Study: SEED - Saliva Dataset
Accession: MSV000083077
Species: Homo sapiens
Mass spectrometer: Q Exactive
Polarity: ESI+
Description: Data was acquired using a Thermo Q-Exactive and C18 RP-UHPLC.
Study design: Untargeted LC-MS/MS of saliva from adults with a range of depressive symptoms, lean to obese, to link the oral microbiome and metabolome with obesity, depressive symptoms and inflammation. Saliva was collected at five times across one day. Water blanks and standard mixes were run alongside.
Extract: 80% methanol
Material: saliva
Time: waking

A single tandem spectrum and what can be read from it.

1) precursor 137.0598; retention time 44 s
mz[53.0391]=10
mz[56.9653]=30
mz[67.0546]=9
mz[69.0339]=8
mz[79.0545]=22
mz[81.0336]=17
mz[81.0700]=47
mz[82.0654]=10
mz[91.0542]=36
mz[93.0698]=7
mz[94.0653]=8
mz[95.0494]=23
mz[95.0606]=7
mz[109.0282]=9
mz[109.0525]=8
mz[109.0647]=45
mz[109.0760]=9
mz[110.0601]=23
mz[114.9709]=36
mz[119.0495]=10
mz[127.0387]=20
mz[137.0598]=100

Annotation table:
1 (137.0598): Ion formula C8H9O2+; adduct and structure open.
Peak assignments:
  137.0598 C8H9O2+ (precursor)
  119.0495 C8H7O+ loss of H2O
  109.0647 C7H9O+ loss of CO
  109.0282 C6H5O2+ loss of C2H4
  95.0494 C6H7O+ loss of C2H2O
  93.0698 C7H9+ loss of CO2
  91.0542 C7H7+ loss of CH2O2
  81.0700 C6H9+ loss of C2O2
  81.0336 C5H5O+ loss of C3H4O
  79.0545 C6H7+ loss of C2H2O2
  69.0339 C4H5O+ loss of C4H4O
  67.0546 C5H7+ loss of C3H2O2
  53.0391 C4H5+ loss of C4H4O2
